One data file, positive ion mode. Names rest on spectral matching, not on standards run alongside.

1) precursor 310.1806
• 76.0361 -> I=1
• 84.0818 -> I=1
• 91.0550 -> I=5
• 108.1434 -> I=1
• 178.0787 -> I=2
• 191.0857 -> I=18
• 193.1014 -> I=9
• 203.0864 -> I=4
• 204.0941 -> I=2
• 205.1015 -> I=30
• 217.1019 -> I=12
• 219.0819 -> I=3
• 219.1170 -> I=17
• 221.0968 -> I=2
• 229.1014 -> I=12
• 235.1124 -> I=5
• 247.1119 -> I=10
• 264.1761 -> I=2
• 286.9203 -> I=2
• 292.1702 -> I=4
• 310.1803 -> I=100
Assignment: Ion formula C20H24NO2+; adduct and structure open. It comes off at 4.9 min.
Peak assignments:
  84.0818 C5H10N+
  91.0550 C7H7+
  191.0857 C15H11+
  193.1014 C15H13+
  205.1015 C16H13+
  217.1019 C17H13+ loss of C3H11NO2
  219.1170 C17H15+ loss of C3H9NO2
  221.0968 C16H13O+ loss of C4H11NO
  229.1014 C18H13+ loss of C2H11NO2
  235.1124 C17H15O+ loss of C3H9NO
  247.1119 C18H15O+ loss of C2H9NO
  264.1761 C19H22N+ loss of CH2O2
  292.1702 C20H22NO+ loss of H2O
  310.1803 C20H24NO2+ precursor

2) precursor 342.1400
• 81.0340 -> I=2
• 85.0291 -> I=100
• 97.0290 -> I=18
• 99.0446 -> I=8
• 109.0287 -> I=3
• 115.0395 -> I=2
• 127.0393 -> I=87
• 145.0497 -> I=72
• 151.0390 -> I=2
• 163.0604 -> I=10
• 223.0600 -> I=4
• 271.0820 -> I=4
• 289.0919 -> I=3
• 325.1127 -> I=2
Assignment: Ion C12H24NO10+, likely [M+NH4]+ of C12H20O10; structure open. It comes off at 4.9 min.
Chance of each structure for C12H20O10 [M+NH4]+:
  bis-fructose 2',1:2,1'-dianhydride, OCC1OC2(COC3(CO2)OC(CO)C(O)C3O)C(O)C1O, p=0.11
  OCC1OC(O)C(O)C(O)C1OC1OC2COC(C2O)C1O, p=0.10
  OCC1OC2OCC3(OCC(O)C(O)C3O)OC2C(O)C1O, p=0.10
  OCC1OC2OC3C(OC(CO)C(O)C3O)OC2C(O)C1O, p=0.10
  OCC1OC2OCC3(OC(CO)C(O)C3O)OC2C(O)C1O, p=0.09
  none of these, p=0.50
Peak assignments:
  85.0291 C4H5O2+
  97.0290 C5H5O2+
  99.0446 C5H7O2+
  127.0393 C6H7O3+
  145.0497 C6H9O4+
  163.0604 C6H11O5+
  271.0820 C12H15O7+ loss of H9NO3

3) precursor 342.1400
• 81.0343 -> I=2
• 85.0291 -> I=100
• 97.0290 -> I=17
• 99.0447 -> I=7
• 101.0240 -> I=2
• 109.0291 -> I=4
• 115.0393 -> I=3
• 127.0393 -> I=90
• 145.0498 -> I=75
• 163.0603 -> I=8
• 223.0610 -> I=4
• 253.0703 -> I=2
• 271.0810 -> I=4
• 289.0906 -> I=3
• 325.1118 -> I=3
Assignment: Ion C12H24NO10+, likely [M+NH4]+ of C12H20O10; structure open. It comes off at 5.0 min.
Chance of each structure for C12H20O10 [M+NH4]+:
  bis-fructose 2',1:2,1'-dianhydride, OCC1OC2(COC3(CO2)OC(CO)C(O)C3O)C(O)C1O, p=0.11
  OCC1OC(O)C(O)C(O)C1OC1OC2COC(C2O)C1O, p=0.10
  OCC1OC2OCC3(OCC(O)C(O)C3O)OC2C(O)C1O, p=0.10
  OCC1OC2OC3C(OC(CO)C(O)C3O)OC2C(O)C1O, p=0.10
  OCC1OC2OCC3(OC(CO)C(O)C3O)OC2C(O)C1O, p=0.09
  none of these, p=0.50
Peak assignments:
  85.0291 C4H5O2+
  97.0290 C5H5O2+
  99.0447 C5H7O2+
  109.0291 C6H5O2+
  127.0393 C6H7O3+
  145.0498 C6H9O4+
  163.0603 C6H11O5+
  223.0610 C11H11O5+
  271.0810 C12H15O7+ loss of H9NO3

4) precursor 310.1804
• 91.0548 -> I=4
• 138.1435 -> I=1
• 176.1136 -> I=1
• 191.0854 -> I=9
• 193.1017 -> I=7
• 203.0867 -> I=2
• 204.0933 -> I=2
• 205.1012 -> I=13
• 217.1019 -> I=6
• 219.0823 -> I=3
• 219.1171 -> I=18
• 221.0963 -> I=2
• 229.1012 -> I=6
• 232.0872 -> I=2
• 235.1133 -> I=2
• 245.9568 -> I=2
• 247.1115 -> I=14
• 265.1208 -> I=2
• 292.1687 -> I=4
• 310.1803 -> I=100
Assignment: Ion formula C20H24NO2+; adduct and structure open. It comes off at 5.1 min.
Peak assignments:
  91.0548 C7H7+
  191.0854 C15H11+
  193.1017 C15H13+
  204.0933 C16H12+•
  205.1012 C16H13+
  217.1019 C17H13+ loss of C3H11NO2
  219.1171 C17H15+ loss of C3H9NO2
  221.0963 C16H13O+ loss of C4H11NO
  229.1012 C18H13+ loss of C2H11NO2
  235.1133 C17H15O+ loss of C3H9NO
  247.1115 C18H15O+ loss of C2H9NO
  310.1803 C20H24NO2+ precursor

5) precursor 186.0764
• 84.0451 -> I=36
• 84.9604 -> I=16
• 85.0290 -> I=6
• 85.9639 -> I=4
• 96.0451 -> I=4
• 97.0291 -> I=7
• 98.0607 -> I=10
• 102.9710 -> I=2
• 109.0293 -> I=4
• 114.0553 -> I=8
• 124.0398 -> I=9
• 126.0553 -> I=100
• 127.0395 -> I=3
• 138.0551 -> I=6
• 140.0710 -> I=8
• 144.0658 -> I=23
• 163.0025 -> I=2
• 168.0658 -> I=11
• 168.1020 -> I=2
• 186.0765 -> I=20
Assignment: Ion formula C8H12NO4+; adduct and structure open. It comes off at 5.1 min.
Peak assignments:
  84.0451 C4H6NO+
  85.0290 C4H5O2+
  96.0451 C5H6NO+ loss of C3H6O3
  97.0291 C5H5O2+ loss of C3H7NO2
  98.0607 C5H8NO+ loss of C3H4O3
  109.0293 C6H5O2+ loss of C2H7NO2
  114.0553 C5H8NO2+ loss of C3H4O2
  124.0398 C6H6NO2+ loss of C2H6O2
  126.0553 C6H8NO2+ loss of C2H4O2
  138.0551 C7H8NO2+ loss of CH4O2
  140.0710 C7H10NO2+ loss of CH2O2
  144.0658 C6H10NO3+ loss of C2H2O
  168.0658 C8H10NO3+ loss of H2O
  186.0765 C8H12NO4+ precursor

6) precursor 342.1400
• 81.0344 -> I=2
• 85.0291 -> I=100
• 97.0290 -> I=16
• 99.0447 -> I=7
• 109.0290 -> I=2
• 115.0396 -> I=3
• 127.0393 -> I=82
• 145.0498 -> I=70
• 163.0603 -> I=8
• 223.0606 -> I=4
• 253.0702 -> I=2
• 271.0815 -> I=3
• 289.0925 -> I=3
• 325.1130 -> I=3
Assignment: Ion C12H24NO10+, likely [M+NH4]+ of C12H20O10; structure open. It comes off at 5.1 min.
Chance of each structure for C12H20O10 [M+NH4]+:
  bis-fructose 2',1:2,1'-dianhydride, OCC1OC2(COC3(CO2)OC(CO)C(O)C3O)C(O)C1O, p=0.11
  OCC1OC(O)C(O)C(O)C1OC1OC2COC(C2O)C1O, p=0.10
  OCC1OC2OCC3(OCC(O)C(O)C3O)OC2C(O)C1O, p=0.10
  OCC1OC2OC3C(OC(CO)C(O)C3O)OC2C(O)C1O, p=0.10
  OCC1OC2OCC3(OC(CO)C(O)C3O)OC2C(O)C1O, p=0.09
  none of these, p=0.50
Peak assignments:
  85.0291 C4H5O2+
  97.0290 C5H5O2+
  99.0447 C5H7O2+
  127.0393 C6H7O3+
  145.0498 C6H9O4+
  163.0603 C6H11O5+

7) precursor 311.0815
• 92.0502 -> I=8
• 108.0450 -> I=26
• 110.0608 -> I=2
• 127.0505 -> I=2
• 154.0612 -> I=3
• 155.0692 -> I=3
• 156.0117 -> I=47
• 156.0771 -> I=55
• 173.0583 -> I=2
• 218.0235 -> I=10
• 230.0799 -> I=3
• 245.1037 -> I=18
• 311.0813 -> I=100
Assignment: Level 2: Sulfadimethoxine | C12H14N4O4S | [M+H]+ | c1cc(N)ccc1S(=O)(=O)Nc1cc(OC)nc(OC)n1 Isomers are not excluded. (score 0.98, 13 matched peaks). It comes off at 5.2 min.
Peak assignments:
  92.0502 C6H6N+
  108.0450 C6H6NO+
  110.0608 C6H8NO+
  127.0505 C5H7N2O2+
  154.0612 C6H8N3O2+
  156.0117 C6H6NO2S+
  156.0771 C6H10N3O2+
  218.0235 C6H8N3O4S+ loss of C6H7N
  245.1037 C12H13N4O2+ loss of H2O2S
  311.0813 C12H15N4O4S+ precursor

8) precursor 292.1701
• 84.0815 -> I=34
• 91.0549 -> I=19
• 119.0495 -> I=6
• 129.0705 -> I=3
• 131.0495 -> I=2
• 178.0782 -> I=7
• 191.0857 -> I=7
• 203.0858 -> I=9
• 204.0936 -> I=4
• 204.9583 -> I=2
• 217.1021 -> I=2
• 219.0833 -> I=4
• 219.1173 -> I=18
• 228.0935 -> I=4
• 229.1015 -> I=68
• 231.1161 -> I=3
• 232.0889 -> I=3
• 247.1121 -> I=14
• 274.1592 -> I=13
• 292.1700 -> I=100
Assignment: Ion C20H22NO+, likely [M+H]+ of C20H21NO; structure open. It comes off at 5.2 min.
Chance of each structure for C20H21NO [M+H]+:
  CN(C)CCC=C1c2ccccc2C2OC2c2ccccc21, p=0.24
  CN(C)CCC=C1c2ccccc2CC(=O)c2ccccc21 (in silico), p=0.14
  none of these, p=0.62
Peak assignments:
  84.0815 C5H10N+
  91.0549 C7H7+
  119.0495 C8H7O+
  178.0782 C14H10+•
  191.0857 C15H11+
  203.0858 C16H11+ loss of C4H11NO
  219.1173 C17H15+ loss of C3H7NO
  229.1015 C18H13+ loss of C2H9NO
  247.1121 C18H15O+ loss of C2H7N
  274.1592 C20H20N+ loss of H2O
  292.1700 C20H22NO+ precursor

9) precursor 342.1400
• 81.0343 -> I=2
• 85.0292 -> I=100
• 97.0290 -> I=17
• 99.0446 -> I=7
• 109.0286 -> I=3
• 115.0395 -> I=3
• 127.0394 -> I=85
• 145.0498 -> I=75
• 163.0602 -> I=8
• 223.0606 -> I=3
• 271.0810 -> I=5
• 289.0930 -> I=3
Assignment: Ion C12H24NO10+, likely [M+NH4]+ of C12H20O10; structure open. It comes off at 5.2 min.
Chance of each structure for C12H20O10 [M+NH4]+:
  bis-fructose 2',1:2,1'-dianhydride, OCC1OC2(COC3(CO2)OC(CO)C(O)C3O)C(O)C1O, p=0.11
  OCC1OC(O)C(O)C(O)C1OC1OC2COC(C2O)C1O, p=0.10
  OCC1OC2OCC3(OCC(O)C(O)C3O)OC2C(O)C1O, p=0.10
  OCC1OC2OC3C(OC(CO)C(O)C3O)OC2C(O)C1O, p=0.10
  OCC1OC2OCC3(OC(CO)C(O)C3O)OC2C(O)C1O, p=0.09
  none of these, p=0.50
Peak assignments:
  85.0292 C4H5O2+
  97.0290 C5H5O2+
  99.0446 C5H7O2+
  127.0394 C6H7O3+
  145.0498 C6H9O4+
  163.0602 C6H11O5+
  271.0810 C12H15O7+ loss of H9NO3

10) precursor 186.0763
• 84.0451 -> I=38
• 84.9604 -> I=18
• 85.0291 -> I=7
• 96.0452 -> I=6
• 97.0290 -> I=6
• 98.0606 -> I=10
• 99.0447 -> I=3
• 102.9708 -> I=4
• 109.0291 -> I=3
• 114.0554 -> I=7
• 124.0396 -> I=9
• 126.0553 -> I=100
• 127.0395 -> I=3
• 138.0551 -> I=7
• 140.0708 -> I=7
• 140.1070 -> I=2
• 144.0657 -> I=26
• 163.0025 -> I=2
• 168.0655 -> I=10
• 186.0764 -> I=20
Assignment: Ion formula C8H12NO4+; adduct and structure open. It comes off at 5.2 min.
Chance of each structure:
  CC(=O)NC1C2OCC(O2)C(O)C1O as [M+H-H2O]+, p=0.06
  N-acetylglucosamine, CC(=O)NC1C(O)OC(CO)C(O)C1O as [M+H-2H2O]+, p=0.05
  CC(=O)NC1=CC(O)C(CO)OC1O as [M+H-H2O]+, p=0.03
  none of these, p=0.86
Peak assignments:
  84.0451 C4H6NO+
  85.0291 C4H5O2+
  96.0452 C5H6NO+ loss of C3H6O3
  97.0290 C5H5O2+ loss of C3H7NO2
  98.0606 C5H8NO+ loss of C3H4O3
  114.0554 C5H8NO2+ loss of C3H4O2
  124.0396 C6H6NO2+ loss of C2H6O2
  126.0553 C6H8NO2+ loss of C2H4O2
  138.0551 C7H8NO2+ loss of CH4O2
  140.0708 C7H10NO2+ loss of CH2O2
  144.0657 C6H10NO3+ loss of C2H2O
  168.0655 C8H10NO3+ loss of H2O
  186.0764 C8H12NO4+ precursor

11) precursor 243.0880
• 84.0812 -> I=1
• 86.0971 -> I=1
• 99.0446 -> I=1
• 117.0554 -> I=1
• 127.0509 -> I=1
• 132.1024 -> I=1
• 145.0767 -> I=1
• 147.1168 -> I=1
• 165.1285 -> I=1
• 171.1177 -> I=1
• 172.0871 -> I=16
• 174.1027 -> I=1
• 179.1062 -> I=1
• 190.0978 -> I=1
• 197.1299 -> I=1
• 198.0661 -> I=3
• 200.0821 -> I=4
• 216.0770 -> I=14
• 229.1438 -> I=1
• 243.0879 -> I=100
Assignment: C12H10N4O2, seen as [M+H]+. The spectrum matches lumichrome, Cc1cc2nc3[nH]c(=O)[nH]c(=O)c3nc2cc1C (MSI level 2). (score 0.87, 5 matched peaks). It comes off at 5.2 min.
Peak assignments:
  172.0871 C10H10N3+ loss of C2HNO2
  198.0661 C11H8N3O+ loss of CH3NO
  200.0821 C11H10N3O+ loss of HNCO
  216.0770 C11H10N3O2+ loss of HCN
  243.0879 C12H11N4O2+ precursor

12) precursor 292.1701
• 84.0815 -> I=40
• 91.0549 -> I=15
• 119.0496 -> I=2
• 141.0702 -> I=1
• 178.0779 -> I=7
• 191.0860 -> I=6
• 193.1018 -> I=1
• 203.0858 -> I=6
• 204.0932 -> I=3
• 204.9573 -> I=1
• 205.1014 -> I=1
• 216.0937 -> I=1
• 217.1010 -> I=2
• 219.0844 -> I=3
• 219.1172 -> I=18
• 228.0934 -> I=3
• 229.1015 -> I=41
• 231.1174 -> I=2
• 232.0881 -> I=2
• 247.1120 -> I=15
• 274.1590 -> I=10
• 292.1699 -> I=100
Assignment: Ion C20H22NO+, likely [M+H]+ of C20H21NO; structure open. It comes off at 5.3 min.
Chance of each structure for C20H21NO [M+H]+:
  CN(C)CCC=C1c2ccccc2C2OC2c2ccccc21, p=0.24
  CN(C)CCC=C1c2ccccc2CC(=O)c2ccccc21 (in silico), p=0.14
  none of these, p=0.62
Peak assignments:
  84.0815 C5H10N+
  91.0549 C7H7+
  178.0779 C14H10+•
  191.0860 C15H11+
  203.0858 C16H11+ loss of C4H11NO
  217.1010 C17H13+ loss of C3H9NO
  219.1172 C17H15+ loss of C3H7NO
  229.1015 C18H13+ loss of C2H9NO
  231.1174 C18H15+ loss of C2H7NO
  247.1120 C18H15O+ loss of C2H7N
  274.1590 C20H20N+ loss of H2O
  292.1699 C20H22NO+ precursor

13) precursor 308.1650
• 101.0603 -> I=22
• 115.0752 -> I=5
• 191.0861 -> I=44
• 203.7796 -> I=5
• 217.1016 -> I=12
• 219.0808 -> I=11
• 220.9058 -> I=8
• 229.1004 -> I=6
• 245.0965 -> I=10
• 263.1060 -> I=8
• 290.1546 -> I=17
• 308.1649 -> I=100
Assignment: Ion formula C20H22NO2+; adduct and structure open. It comes off at 5.3 min.
Peak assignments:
  101.0603 C5H9O2+
  115.0752 C6H11O2+
  191.0861 C15H11+
  217.1016 C17H13+ loss of C3H9NO2
  219.0808 C16H11O+ loss of C4H11NO
  245.0965 C18H13O+ loss of C2H9NO
  290.1546 C20H20NO+ loss of H2O
  308.1649 C20H22NO2+ precursor

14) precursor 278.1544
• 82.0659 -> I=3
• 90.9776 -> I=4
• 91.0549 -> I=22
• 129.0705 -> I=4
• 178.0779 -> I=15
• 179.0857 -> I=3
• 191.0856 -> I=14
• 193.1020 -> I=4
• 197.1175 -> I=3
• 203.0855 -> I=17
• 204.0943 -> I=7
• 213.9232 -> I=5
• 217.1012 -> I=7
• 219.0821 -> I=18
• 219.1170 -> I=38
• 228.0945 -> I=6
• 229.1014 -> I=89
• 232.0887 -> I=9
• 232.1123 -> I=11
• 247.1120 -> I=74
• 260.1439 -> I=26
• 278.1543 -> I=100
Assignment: Ion C19H20NO+, likely [M+H]+ of C19H19NO; structure open. It comes off at 5.3 min.
Chance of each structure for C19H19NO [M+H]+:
  CNCCC=C1c2ccccc2C2OC2c2ccccc21 (in silico), p=0.10
  CNCCC=C1c2ccccc2CC(=O)c2ccccc21 (in silico), p=0.04
  none of these, p=0.86
Peak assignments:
  91.0549 C7H7+
  129.0705 C10H9+
  178.0779 C14H10+•
  191.0856 C15H11+ loss of C4H9NO
  203.0855 C16H11+ loss of C3H9NO
  217.1012 C17H13+ loss of C2H7NO
  219.1170 C17H15+ loss of C2H5NO
  229.1014 C18H13+ loss of CH7NO
  232.0887 C17H12O+•
  232.1123 C17H14N+ loss of C2H6O
  247.1120 C18H15O+ loss of CH5N
  260.1439 C19H18N+ loss of H2O
  278.1543 C19H20NO+ precursor

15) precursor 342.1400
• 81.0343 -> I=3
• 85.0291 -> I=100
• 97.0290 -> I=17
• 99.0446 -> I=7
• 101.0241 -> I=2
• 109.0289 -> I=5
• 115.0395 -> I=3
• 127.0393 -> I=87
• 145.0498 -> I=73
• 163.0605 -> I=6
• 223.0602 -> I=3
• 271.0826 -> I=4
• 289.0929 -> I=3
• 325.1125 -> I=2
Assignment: Ion C12H24NO10+, likely [M+NH4]+ of C12H20O10; structure open. It comes off at 5.3 min.
Chance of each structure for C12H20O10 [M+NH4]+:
  bis-fructose 2',1:2,1'-dianhydride, OCC1OC2(COC3(CO2)OC(CO)C(O)C3O)C(O)C1O, p=0.11
  OCC1OC(O)C(O)C(O)C1OC1OC2COC(C2O)C1O, p=0.10
  OCC1OC2OCC3(OCC(O)C(O)C3O)OC2C(O)C1O, p=0.10
  OCC1OC2OC3C(OC(CO)C(O)C3O)OC2C(O)C1O, p=0.10
  OCC1OC2OCC3(OC(CO)C(O)C3O)OC2C(O)C1O, p=0.09
  none of these, p=0.50
Peak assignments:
  85.0291 C4H5O2+
  97.0290 C5H5O2+
  99.0446 C5H7O2+
  109.0289 C6H5O2+
  127.0393 C6H7O3+
  145.0498 C6H9O4+
  163.0605 C6H11O5+

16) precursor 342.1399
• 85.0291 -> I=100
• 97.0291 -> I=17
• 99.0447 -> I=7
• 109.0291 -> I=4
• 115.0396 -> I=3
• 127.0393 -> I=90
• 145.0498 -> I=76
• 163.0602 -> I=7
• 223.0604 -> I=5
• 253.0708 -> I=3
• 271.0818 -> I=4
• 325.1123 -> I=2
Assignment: Ion C12H24NO10+, likely [M+NH4]+ of C12H20O10; structure open. It comes off at 5.4 min.
Chance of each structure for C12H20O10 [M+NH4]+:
  bis-fructose 2',1:2,1'-dianhydride, OCC1OC2(COC3(CO2)OC(CO)C(O)C3O)C(O)C1O, p=0.11
  OCC1OC(O)C(O)C(O)C1OC1OC2COC(C2O)C1O, p=0.10
  OCC1OC2OCC3(OCC(O)C(O)C3O)OC2C(O)C1O, p=0.10
  OCC1OC2OC3C(OC(CO)C(O)C3O)OC2C(O)C1O, p=0.10
  OCC1OC2OCC3(OC(CO)C(O)C3O)OC2C(O)C1O, p=0.09
  none of these, p=0.50
Peak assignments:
  85.0291 C4H5O2+
  97.0291 C5H5O2+
  99.0447 C5H7O2+
  109.0291 C6H5O2+
  127.0393 C6H7O3+
  145.0498 C6H9O4+
  163.0602 C6H11O5+
  223.0604 C11H11O5+

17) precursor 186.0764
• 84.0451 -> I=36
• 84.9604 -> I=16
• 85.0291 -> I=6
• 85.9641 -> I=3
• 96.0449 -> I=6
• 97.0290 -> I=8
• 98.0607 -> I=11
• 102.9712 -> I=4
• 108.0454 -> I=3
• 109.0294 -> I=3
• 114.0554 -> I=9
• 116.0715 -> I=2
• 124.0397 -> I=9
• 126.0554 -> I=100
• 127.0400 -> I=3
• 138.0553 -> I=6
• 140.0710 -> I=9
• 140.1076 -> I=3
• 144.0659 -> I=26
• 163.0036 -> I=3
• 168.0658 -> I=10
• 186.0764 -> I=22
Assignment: Ion formula C8H12NO4+; adduct and structure open. It comes off at 5.4 min.
Peak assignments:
  84.0451 C4H6NO+
  85.0291 C4H5O2+
  96.0449 C5H6NO+ loss of C3H6O3
  97.0290 C5H5O2+ loss of C3H7NO2
  98.0607 C5H8NO+ loss of C3H4O3
  114.0554 C5H8NO2+ loss of C3H4O2
  124.0397 C6H6NO2+ loss of C2H6O2
  126.0554 C6H8NO2+ loss of C2H4O2
  138.0553 C7H8NO2+ loss of CH4O2
  140.0710 C7H10NO2+ loss of CH2O2
  144.0659 C6H10NO3+ loss of C2H2O
  168.0658 C8H10NO3+ loss of H2O
  186.0764 C8H12NO4+ precursor

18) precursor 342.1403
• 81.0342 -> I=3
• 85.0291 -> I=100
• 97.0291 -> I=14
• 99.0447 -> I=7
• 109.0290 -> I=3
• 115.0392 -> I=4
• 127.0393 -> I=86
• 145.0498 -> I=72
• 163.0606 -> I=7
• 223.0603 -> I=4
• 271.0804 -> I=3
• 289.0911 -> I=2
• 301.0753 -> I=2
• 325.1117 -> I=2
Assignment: Ion C12H24NO10+, likely [M+NH4]+ of C12H20O10; structure open. It comes off at 5.5 min.
Chance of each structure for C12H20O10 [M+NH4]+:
  bis-fructose 2',1:2,1'-dianhydride, OCC1OC2(COC3(CO2)OC(CO)C(O)C3O)C(O)C1O, p=0.11
  OCC1OC(O)C(O)C(O)C1OC1OC2COC(C2O)C1O, p=0.10
  OCC1OC2OCC3(OCC(O)C(O)C3O)OC2C(O)C1O, p=0.10
  OCC1OC2OC3C(OC(CO)C(O)C3O)OC2C(O)C1O, p=0.10
  OCC1OC2OCC3(OC(CO)C(O)C3O)OC2C(O)C1O, p=0.09
  none of these, p=0.50
Peak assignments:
  85.0291 C4H5O2+
  97.0291 C5H5O2+
  99.0447 C5H7O2+
  115.0392 C5H7O3+
  127.0393 C6H7O3+
  145.0498 C6H9O4+
  163.0606 C6H11O5+

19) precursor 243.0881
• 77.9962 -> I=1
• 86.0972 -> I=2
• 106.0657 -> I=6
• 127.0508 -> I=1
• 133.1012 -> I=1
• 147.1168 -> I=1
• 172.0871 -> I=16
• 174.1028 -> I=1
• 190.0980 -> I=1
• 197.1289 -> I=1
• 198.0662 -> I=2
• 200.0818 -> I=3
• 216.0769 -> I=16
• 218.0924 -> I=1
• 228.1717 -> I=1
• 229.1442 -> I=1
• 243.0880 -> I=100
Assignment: C12H10N4O2, [M+H]+: lumichrome or an isomer (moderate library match). Cc1cc2nc3[nH]c(=O)[nH]c(=O)c3nc2cc1C. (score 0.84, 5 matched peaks). It comes off at 5.5 min.
Peak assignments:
  172.0871 C10H10N3+ loss of C2HNO2
  198.0662 C11H8N3O+ loss of CH3NO
  200.0818 C11H10N3O+ loss of HNCO
  216.0769 C11H10N3O2+ loss of HCN
  243.0880 C12H11N4O2+ precursor

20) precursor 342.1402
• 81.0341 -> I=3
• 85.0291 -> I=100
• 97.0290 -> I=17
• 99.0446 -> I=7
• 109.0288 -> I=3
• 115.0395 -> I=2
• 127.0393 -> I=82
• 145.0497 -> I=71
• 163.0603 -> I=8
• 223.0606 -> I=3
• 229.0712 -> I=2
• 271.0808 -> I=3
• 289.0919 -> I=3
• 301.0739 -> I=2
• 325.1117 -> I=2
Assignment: Ion C12H24NO10+, likely [M+NH4]+ of C12H20O10; structure open. It comes off at 5.5 min.
Chance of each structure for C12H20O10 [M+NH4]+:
  bis-fructose 2',1:2,1'-dianhydride, OCC1OC2(COC3(CO2)OC(CO)C(O)C3O)C(O)C1O, p=0.11
  OCC1OC(O)C(O)C(O)C1OC1OC2COC(C2O)C1O, p=0.10
  OCC1OC2OCC3(OCC(O)C(O)C3O)OC2C(O)C1O, p=0.10
  OCC1OC2OC3C(OC(CO)C(O)C3O)OC2C(O)C1O, p=0.10
  OCC1OC2OCC3(OC(CO)C(O)C3O)OC2C(O)C1O, p=0.09
  none of these, p=0.50
Peak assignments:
  85.0291 C4H5O2+
  97.0290 C5H5O2+
  99.0446 C5H7O2+
  127.0393 C6H7O3+
  145.0497 C6H9O4+
  163.0603 C6H11O5+

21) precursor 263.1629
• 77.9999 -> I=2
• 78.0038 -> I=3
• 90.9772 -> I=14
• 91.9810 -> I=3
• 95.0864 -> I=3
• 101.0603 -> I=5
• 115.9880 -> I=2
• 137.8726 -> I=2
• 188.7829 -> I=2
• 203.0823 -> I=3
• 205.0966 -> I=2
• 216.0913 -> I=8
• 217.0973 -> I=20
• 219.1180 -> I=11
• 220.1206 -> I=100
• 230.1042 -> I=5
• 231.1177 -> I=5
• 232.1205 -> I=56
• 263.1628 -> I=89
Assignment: Not annotated. It comes off at 5.6 min.

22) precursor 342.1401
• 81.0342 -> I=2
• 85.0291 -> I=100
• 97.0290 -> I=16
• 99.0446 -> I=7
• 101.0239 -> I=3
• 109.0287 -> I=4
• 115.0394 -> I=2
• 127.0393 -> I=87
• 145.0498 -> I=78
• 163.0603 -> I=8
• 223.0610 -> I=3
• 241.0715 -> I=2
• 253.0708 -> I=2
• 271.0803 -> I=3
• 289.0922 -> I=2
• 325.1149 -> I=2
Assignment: Ion C12H24NO10+, likely [M+NH4]+ of C12H20O10; structure open. It comes off at 5.6 min.
Chance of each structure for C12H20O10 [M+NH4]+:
  bis-fructose 2',1:2,1'-dianhydride, OCC1OC2(COC3(CO2)OC(CO)C(O)C3O)C(O)C1O, p=0.11
  OCC1OC(O)C(O)C(O)C1OC1OC2COC(C2O)C1O, p=0.10
  OCC1OC2OCC3(OCC(O)C(O)C3O)OC2C(O)C1O, p=0.10
  OCC1OC2OC3C(OC(CO)C(O)C3O)OC2C(O)C1O, p=0.10
  OCC1OC2OCC3(OC(CO)C(O)C3O)OC2C(O)C1O, p=0.09
  none of these, p=0.50
Peak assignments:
  85.0291 C4H5O2+
  97.0290 C5H5O2+
  99.0446 C5H7O2+
  127.0393 C6H7O3+
  145.0498 C6H9O4+
  163.0603 C6H11O5+

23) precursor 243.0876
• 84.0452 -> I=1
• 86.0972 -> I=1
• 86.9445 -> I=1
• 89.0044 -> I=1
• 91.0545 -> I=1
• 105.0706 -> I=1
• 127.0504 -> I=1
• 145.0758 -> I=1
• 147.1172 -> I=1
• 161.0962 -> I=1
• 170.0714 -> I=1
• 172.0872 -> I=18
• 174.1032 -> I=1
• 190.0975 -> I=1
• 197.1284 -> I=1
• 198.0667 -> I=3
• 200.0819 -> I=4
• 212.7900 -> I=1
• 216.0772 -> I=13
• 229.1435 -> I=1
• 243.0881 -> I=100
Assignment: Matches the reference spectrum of lumichrome. Formula C12H10N4O2, ion [M+H]+, structure Cc1cc2nc3[nH]c(=O)[nH]c(=O)c3nc2cc1C. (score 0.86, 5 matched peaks). It comes off at 5.7 min.
Peak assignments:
  172.0872 C10H10N3+ loss of C2HNO2
  198.0667 C11H8N3O+ loss of CH3NO
  200.0819 C11H10N3O+ loss of HNCO
  216.0772 C11H10N3O2+ loss of HCN
  243.0881 C12H11N4O2+ precursor

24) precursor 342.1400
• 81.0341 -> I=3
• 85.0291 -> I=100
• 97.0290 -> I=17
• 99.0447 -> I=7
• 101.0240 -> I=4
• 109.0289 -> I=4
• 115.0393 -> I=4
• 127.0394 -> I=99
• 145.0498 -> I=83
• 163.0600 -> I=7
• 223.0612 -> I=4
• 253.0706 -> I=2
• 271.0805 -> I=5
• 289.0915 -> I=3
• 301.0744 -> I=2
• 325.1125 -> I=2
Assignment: Ion C12H24NO10+, likely [M+NH4]+ of C12H20O10; structure open. It comes off at 5.7 min.
Chance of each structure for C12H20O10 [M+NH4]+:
  bis-fructose 2',1:2,1'-dianhydride, OCC1OC2(COC3(CO2)OC(CO)C(O)C3O)C(O)C1O, p=0.11
  OCC1OC(O)C(O)C(O)C1OC1OC2COC(C2O)C1O, p=0.10
  OCC1OC2OCC3(OCC(O)C(O)C3O)OC2C(O)C1O, p=0.10
  OCC1OC2OC3C(OC(CO)C(O)C3O)OC2C(O)C1O, p=0.10
  OCC1OC2OCC3(OC(CO)C(O)C3O)OC2C(O)C1O, p=0.09
  none of these, p=0.50
Peak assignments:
  85.0291 C4H5O2+
  97.0290 C5H5O2+
  99.0447 C5H7O2+
  109.0289 C6H5O2+
  127.0394 C6H7O3+
  145.0498 C6H9O4+
  163.0600 C6H11O5+

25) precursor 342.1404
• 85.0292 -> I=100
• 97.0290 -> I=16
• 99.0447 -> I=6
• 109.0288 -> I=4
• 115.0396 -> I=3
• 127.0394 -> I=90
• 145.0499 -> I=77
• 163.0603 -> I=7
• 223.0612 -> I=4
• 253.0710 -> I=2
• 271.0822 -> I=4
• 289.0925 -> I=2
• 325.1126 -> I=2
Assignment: Ion C12H24NO10+, likely [M+NH4]+ of C12H20O10; structure open. It comes off at 5.8 min.
Chance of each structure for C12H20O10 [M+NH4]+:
  bis-fructose 2',1:2,1'-dianhydride, OCC1OC2(COC3(CO2)OC(CO)C(O)C3O)C(O)C1O, p=0.11
  OCC1OC(O)C(O)C(O)C1OC1OC2COC(C2O)C1O, p=0.10
  OCC1OC2OCC3(OCC(O)C(O)C3O)OC2C(O)C1O, p=0.10
  OCC1OC2OC3C(OC(CO)C(O)C3O)OC2C(O)C1O, p=0.10
  OCC1OC2OCC3(OC(CO)C(O)C3O)OC2C(O)C1O, p=0.09
  none of these, p=0.50
Peak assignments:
  85.0292 C4H5O2+
  97.0290 C5H5O2+
  99.0447 C5H7O2+
  127.0394 C6H7O3+
  145.0499 C6H9O4+
  163.0603 C6H11O5+

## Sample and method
Sample origin: Mus musculus
Acquired on: Q Exactive
Study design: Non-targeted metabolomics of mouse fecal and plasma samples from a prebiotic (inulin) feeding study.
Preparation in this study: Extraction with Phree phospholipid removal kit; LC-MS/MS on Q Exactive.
Sample: treatment: inulin prebiotic; extract: Phree phospholipid removal kit; material: plasma
Project: Plasma and Fecal Samples
